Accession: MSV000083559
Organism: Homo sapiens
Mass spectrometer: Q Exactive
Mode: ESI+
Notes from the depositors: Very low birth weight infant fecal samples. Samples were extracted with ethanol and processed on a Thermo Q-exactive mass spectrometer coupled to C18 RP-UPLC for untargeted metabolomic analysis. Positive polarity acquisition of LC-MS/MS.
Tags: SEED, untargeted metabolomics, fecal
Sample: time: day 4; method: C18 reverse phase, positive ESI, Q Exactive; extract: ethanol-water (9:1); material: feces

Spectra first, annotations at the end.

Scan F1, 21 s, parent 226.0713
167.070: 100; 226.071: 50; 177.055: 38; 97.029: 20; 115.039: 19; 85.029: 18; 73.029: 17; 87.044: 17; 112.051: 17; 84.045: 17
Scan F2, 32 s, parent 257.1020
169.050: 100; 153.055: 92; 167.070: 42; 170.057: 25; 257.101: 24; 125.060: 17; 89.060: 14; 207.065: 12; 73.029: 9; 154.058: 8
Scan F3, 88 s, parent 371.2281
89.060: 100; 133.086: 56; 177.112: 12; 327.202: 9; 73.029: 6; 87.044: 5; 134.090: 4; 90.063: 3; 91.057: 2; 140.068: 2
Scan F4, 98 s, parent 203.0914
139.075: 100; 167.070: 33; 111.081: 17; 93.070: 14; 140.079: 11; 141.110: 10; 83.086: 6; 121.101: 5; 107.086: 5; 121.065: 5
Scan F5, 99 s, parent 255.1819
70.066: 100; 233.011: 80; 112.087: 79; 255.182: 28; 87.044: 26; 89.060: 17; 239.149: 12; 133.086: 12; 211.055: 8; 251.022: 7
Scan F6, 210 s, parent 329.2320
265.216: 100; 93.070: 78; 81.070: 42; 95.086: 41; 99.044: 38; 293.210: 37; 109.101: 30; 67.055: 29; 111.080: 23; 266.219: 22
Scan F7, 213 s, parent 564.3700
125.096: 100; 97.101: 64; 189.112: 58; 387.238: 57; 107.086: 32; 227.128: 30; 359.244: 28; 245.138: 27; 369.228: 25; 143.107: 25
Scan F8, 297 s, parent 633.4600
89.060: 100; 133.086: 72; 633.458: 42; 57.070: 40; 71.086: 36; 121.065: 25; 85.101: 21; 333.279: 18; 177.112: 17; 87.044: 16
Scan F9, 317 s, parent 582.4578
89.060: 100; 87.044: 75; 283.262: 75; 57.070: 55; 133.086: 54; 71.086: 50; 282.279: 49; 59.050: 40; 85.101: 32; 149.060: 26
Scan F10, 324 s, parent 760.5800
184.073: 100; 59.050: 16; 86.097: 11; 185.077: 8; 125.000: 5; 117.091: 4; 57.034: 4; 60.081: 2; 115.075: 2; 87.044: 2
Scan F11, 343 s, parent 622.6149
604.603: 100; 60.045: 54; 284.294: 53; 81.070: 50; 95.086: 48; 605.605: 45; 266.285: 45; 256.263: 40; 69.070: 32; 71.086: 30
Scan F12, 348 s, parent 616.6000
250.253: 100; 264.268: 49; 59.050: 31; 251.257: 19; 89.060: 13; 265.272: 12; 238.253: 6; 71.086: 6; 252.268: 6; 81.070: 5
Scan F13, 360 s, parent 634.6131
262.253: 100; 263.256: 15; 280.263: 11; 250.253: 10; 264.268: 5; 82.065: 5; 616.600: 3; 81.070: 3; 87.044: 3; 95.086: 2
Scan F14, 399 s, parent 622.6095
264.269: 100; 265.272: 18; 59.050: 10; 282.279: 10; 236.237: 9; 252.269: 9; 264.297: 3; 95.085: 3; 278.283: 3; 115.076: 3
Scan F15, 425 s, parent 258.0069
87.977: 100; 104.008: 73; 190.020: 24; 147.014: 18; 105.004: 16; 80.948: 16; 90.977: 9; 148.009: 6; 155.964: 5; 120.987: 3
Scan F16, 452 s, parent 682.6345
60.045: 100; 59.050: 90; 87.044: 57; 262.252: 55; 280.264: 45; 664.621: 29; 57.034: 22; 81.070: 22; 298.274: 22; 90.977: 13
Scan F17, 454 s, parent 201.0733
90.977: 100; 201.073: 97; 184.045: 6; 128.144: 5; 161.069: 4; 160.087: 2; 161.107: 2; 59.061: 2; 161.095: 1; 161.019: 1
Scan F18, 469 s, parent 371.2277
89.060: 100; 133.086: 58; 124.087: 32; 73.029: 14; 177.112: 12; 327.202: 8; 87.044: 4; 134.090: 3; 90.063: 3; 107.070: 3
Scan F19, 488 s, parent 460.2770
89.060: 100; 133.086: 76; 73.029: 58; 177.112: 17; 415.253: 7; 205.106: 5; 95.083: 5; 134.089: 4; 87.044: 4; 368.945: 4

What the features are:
F1 (226.0713): Composition C10H12NO5+; not identified further. Estimated probability 1.00.
Assigned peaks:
  73.029 C3H5O2+
  84.045 C4H6NO+
  85.029 C4H5O2+
  87.044 C4H7O2+
  97.029 C5H5O2+
  115.039 C5H7O3+
  167.070 C9H11O3+ (loss of CHNO2)
  226.071 precursor
F2 (257.1020): Ion formula probably C12H17O6+.
Assigned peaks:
  73.029 C3H5O2+
  89.060 C4H9O2+
  125.060 C7H9O2+
  153.055 C8H9O3+
  167.070 C9H11O3+ (loss of C3H6O3)
  169.050 C8H9O4+ (loss of C4H8O2)
  170.057 C8H10O4+•
  207.065 C11H11O4+ (loss of CH6O2)
  257.101 precursor
F3 (371.2281): Composition C16H35O9+; not identified further. Likely class: Organooxygen compounds.
Assigned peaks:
  73.029 C3H5O2+
  87.044 C4H7O2+
  89.060 C4H9O2+
  133.086 C6H13O3+
  177.112 C8H17O4+
  327.202 C14H31O8+ (loss of C2H4O)
F4 (203.0914): Likely formula C9H14O5 ([M+H]+, ion C9H15O5+). Estimated probability 0.86.
Assigned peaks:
  83.086 C6H11+
  93.070 C7H9+
  107.086 C8H11+ (loss of CH4O5)
  111.081 C7H11O+ (loss of C2H4O4)
  121.065 C8H9O+ (loss of CH6O4)
  139.075 C8H11O2+ (loss of CH2O2 + H2O)
  167.070 C9H11O3+ (loss of 2 H2O)
F5 (255.1819): Composition C12H23N4O2+; not identified further. This ion alone may not settle the call. Estimated probability 0.92.
Assigned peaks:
  70.066 C4H8N+
  87.044 C4H7O2+
  112.087 C5H10N3+
  239.149 C11H19N4O2+ (loss of CH4)
  255.182 precursor
F6 (329.2320): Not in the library, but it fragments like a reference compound (O=C(O)CCCCCCCCCCC(=O)CCCCC(=O)O) offset by +14.0157 = +CH2. Formula C18H32O5, [M+H]+. Treat the relationship as a lead only.
Assigned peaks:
  67.055 C5H7+
  81.070 C6H9+
  93.070 C7H9+
  95.086 C7H11+
  109.101 C8H13+
  111.080 C7H11O+
  265.216 C17H29O2+ (loss of CH2O2 + H2O)
  293.210 C18H29O3+ (loss of 2 H2O)
F7 (564.3700): Likely formula C28H50O10 ([M+NH4]+, ion C28H54NO10+). Estimated probability 0.94.
Assigned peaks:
  97.101 C7H13+
  107.086 C8H11+
  125.096 C8H13O+
  143.107 C8H15O2+
  189.112 C9H17O4+
  227.128 C12H19O4+
  245.138 C12H21O5+
  359.244 C19H35O6+
  387.238 C20H35O7+
F8 (633.4600): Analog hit: Nonoxynol-9 | CCCCCCCCCc1ccc(OCCOCCOCCOCCOCCOCCOCCOCCOCCO)cc1 | [M+NH4]+ | delta -0.9952 | +CH -N. That gives C34H65O10+. The formula is firmer than the structure.
Assigned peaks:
  57.070 C4H9+
  71.086 C5H11+
  85.101 C6H13+
  87.044 C4H7O2+
  121.065 C8H9O+
  633.458 precursor
F9 (582.4578): Composition C30H64NO9+; not identified further. Estimated probability 0.98.
Assigned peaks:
  57.070 C4H9+
  59.050 C3H7O+
  71.086 C5H11+
  85.101 C6H13+
  87.044 C4H7O2+
  89.060 C4H9O2+
  133.086 C6H13O3+
  149.060 C9H9O2+
  282.279 C18H36NO+
  283.262 C18H35O2+
F10 (760.5800): Composition C42H83NO8P+; not identified further. Likely class: Glycerophospholipids.
Assigned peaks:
  59.050 C3H7O+
  86.097 C5H12N+
  117.091 C6H13O2+
  125.000 C2H6O4P+
  184.073 C5H15NO4P+
F11 (622.6149): Composition C40H80NO3+; not identified further. Estimated probability 1.00.
Assigned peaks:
  60.045 C2H6NO+
  69.070 C5H9+
  71.086 C5H11+
  81.070 C6H9+
  95.086 C7H11+
  256.263 C16H34NO+
  266.285 C18H36N+
  284.294 C18H38NO+
  604.603 C40H78NO2+ (loss of H2O)
F12 (616.6000): [M+H-H2O]+ of Cer 41:2;O2, C41H79NO3 (rule-based lipid annotation).
Assigned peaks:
  59.050 C3H7O+
  71.086 C5H11+
  81.070 C6H9+
  238.253 C16H32N+
  250.253 C17H32N+
  252.268 C17H34N+
  264.268 C18H34N+
F13 (634.6131): Likely formula C41H79NO3 ([M+H]+, ion C41H80NO3+). Estimated probability 0.98.
Assigned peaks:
  82.065 C5H8N+
  250.253 C17H32N+
  262.253 C18H32N+
  264.268 C18H34N+
  280.263 C18H34NO+
F14 (622.6095): Likely formula C40H79NO3 ([M+H]+, ion C40H80NO3+). Likely class: Sphingolipids. Estimated probability 0.97.
Assigned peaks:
  59.050 C3H7O+
  236.237 C16H30N+
  252.269 C17H34N+
  264.269 C18H34N+
  282.279 C18H36NO+
F15 (258.0069): Unassigned.
F16 (682.6345): Composition C42H84NO5+; not identified further.
Assigned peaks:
  57.034 C3H5O+
  59.050 C3H7O+
  60.045 C2H6NO+
  81.070 C6H9+
  87.044 C4H7O2+
  262.252 C18H32N+
  280.264 C18H34NO+
  298.274 C18H36NO2+
  664.621 C42H82NO4+ (loss of H2O)
F17 (201.0733): No confident match or formula.
F18 (371.2277): Composition C16H35O9+; not identified further. Likely class: Organooxygen compounds. Estimated probability 0.98.
Assigned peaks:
  73.029 C3H5O2+
  87.044 C4H7O2+
  89.060 C4H9O2+
  133.086 C6H13O3+
  177.112 C8H17O4+
  327.202 C14H31O8+ (loss of C2H4O)
F19 (460.2770): Likely formula C19H38O11 ([M+NH4]+, ion C19H42NO11+). Estimated probability 0.96.
Assigned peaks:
  73.029 C3H5O2+
  87.044 C4H7O2+
  89.060 C4H9O2+
  133.086 C6H13O3+
  177.112 C8H17O4+
  205.106 C9H17O5+
  415.253 C18H39O10+ (loss of CH3NO)
Chance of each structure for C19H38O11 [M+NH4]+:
  O=COCCOCCOCCOCCOCCOCCOCCOCCOCCO (in silico): 0.21
  something else: 0.79
